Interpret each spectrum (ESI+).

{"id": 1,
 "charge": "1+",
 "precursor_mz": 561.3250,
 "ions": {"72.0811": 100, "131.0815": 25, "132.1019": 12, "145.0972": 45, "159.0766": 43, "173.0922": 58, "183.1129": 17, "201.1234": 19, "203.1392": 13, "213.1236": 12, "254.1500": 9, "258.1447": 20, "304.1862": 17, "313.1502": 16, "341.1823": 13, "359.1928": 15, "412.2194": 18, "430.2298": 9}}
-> Likely formula C24H44N6O9 ([M+H]+, ion C24H45N6O9+). Likely class: Carboxylic acids and derivatives. RT = 130 s.
Assigned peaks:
430.2298 = C18H32N5O7+
412.2194 = C18H30N5O6+
359.1928 = C15H27N4O6+
304.1862 = C13H26N3O5+
258.1447 = C11H20N3O4+
254.1500 = C12H20N3O3+
213.1236 = C10H17N2O3+
203.1392 = C9H19N2O3+
201.1234 = C9H17N2O3+
183.1129 = C9H15N2O2+
173.0922 = C7H13N2O3+
159.0766 = C6H11N2O3+
145.0972 = C6H13N2O2+
132.1019 = C6H14NO2+
131.0815 = C5H11N2O2+
72.0811 = C4H10N+

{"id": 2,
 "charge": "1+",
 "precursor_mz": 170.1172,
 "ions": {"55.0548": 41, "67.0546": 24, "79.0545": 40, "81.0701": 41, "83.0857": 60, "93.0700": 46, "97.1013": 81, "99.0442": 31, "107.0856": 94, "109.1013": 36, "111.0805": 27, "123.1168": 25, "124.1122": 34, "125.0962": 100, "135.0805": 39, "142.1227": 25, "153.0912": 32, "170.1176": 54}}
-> Composition C9H16NO2+; not identified further. RT = 130 s.
Assigned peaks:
170.1176 = C9H16NO2+ (precursor)
153.0912 = C9H13O2+
142.1227 = C8H16NO+
135.0805 = C9H11O+
124.1122 = C8H14N+
111.0805 = C7H11O+
109.1013 = C8H13+
107.0856 = C8H11+
99.0442 = C5H7O2+
97.1013 = C7H13+
93.0700 = C7H9+
83.0857 = C6H11+
81.0701 = C6H9+
79.0545 = C6H7+
67.0546 = C5H7+
55.0548 = C4H7+

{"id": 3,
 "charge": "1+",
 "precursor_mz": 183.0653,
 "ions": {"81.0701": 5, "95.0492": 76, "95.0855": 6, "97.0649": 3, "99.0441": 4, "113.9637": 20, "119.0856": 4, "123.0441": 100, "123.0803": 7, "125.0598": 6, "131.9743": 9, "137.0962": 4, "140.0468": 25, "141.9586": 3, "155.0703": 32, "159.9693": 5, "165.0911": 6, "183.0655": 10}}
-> Likely formula C9H10O4 ([M+H]+, ion C9H11O4+). RT = 134 s.
Assigned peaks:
183.0655 = C9H11O4+ (precursor)
155.0703 = C8H11O3+
140.0468 = C7H8O3+•
125.0598 = C7H9O2+
123.0441 = C7H7O2+
99.0441 = C5H7O2+
95.0855 = C7H11+
95.0492 = C6H7O+
81.0701 = C6H9+
Structure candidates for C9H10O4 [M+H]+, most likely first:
Syringaldehyde, COc1cc(C=O)cc(OC)c1O: 28%
5-hydroxy-2,4-dimethoxybenzaldehyde, COc1cc(OC)c(C=O)cc1O: 3%
4-hydroxy-2,5-dimethoxybenzaldehyde, COc1cc(C=O)c(OC)cc1O: 3%
other: 66%

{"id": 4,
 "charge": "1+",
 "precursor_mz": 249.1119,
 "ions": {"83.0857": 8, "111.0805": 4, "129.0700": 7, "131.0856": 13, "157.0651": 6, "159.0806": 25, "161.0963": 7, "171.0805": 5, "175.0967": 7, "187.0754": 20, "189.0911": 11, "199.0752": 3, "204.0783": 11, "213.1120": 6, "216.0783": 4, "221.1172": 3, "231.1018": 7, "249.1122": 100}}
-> Composition C14H17O4+; not identified further. RT = 135 s.
Assigned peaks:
249.1122 = C14H17O4+ (precursor)
231.1018 = C14H15O3+
221.1172 = C13H17O3+
216.0783 = C13H12O3+•
204.0783 = C12H12O3+•
199.0752 = C13H11O2+
189.0911 = C12H13O2+
187.0754 = C12H11O2+
171.0805 = C12H11O+
161.0963 = C11H13O+
159.0806 = C11H11O+
157.0651 = C11H9O+
131.0856 = C10H11+
129.0700 = C10H9+
111.0805 = C7H11O+
83.0857 = C6H11+

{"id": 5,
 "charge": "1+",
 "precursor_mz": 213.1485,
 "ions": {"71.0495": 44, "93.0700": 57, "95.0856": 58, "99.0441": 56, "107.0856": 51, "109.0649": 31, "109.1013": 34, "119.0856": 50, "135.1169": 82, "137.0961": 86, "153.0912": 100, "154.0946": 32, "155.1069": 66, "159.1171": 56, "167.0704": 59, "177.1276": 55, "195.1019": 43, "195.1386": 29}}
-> Likely formula C12H20O3 ([M+H]+, ion C12H21O3+). RT = 131 s.
Assigned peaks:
195.1386 = C12H19O2+
177.1276 = C12H17O+
159.1171 = C12H15+
155.1069 = C9H15O2+
153.0912 = C9H13O2+
137.0961 = C9H13O+
119.0856 = C9H11+
109.1013 = C8H13+
109.0649 = C7H9O+
107.0856 = C8H11+
99.0441 = C5H7O2+
95.0856 = C7H11+
93.0700 = C7H9+
71.0495 = C4H7O+

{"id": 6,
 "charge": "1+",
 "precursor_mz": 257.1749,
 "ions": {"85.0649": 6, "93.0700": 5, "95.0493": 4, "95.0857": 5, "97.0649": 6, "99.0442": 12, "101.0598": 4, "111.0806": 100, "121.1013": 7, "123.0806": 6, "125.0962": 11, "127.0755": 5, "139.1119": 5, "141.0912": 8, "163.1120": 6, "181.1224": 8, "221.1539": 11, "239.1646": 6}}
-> Composition C14H25O4+; not identified further. RT = 132 s.
Assigned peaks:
239.1646 = C14H23O3+
221.1539 = C14H21O2+
181.1224 = C11H17O2+
163.1120 = C11H15O+
141.0912 = C8H13O2+
139.1119 = C9H15O+
127.0755 = C7H11O2+
123.0806 = C8H11O+
111.0806 = C7H11O+
101.0598 = C5H9O2+
99.0442 = C5H7O2+
97.0649 = C6H9O+
95.0857 = C7H11+
95.0493 = C6H7O+
93.0700 = C7H9+
85.0649 = C5H9O+

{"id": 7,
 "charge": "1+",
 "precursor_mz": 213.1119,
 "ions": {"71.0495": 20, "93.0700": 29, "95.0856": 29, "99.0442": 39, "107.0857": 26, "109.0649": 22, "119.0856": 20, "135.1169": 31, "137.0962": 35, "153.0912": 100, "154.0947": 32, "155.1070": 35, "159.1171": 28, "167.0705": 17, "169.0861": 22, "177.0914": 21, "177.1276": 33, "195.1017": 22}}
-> Composition C11H17O4+; not identified further. RT = 130 s.
Assigned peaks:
195.1017 = C11H15O3+
177.0914 = C11H13O2+
169.0861 = C9H13O3+
167.0705 = C9H11O3+
155.1070 = C9H15O2+
153.0912 = C9H13O2+
137.0962 = C9H13O+
119.0856 = C9H11+
109.0649 = C7H9O+
107.0857 = C8H11+
99.0442 = C5H7O2+
95.0856 = C7H11+
93.0700 = C7H9+
71.0495 = C4H7O+

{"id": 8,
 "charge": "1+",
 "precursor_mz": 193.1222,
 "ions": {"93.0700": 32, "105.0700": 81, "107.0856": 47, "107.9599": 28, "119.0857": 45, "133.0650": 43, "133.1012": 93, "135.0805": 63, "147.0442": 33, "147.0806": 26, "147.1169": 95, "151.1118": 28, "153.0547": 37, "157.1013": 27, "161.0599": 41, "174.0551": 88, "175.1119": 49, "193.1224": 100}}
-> Composition C12H17O2+; not identified further. RT = 129 s.
Assigned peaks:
193.1224 = C12H17O2+ (precursor)
175.1119 = C12H15O+
157.1013 = C12H13+
151.1118 = C10H15O+
147.1169 = C11H15+
147.0806 = C10H11O+
135.0805 = C9H11O+
133.0650 = C9H9O+
119.0857 = C9H11+
107.0856 = C8H11+
105.0700 = C8H9+
93.0700 = C7H9+

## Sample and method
Sample origin: Homo sapiens
Mass spectrometer: Q Exactive
Preparation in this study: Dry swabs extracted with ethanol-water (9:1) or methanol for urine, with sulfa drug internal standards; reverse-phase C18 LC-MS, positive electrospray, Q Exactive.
Method: C18 positive ESI, Q Exactive
Clinical group: healthy
Material: vagina
Extract: ethanol-water (9:1)
Study: Amerindians UrbanizationGradient
Keywords: feces, urine, skin, urban
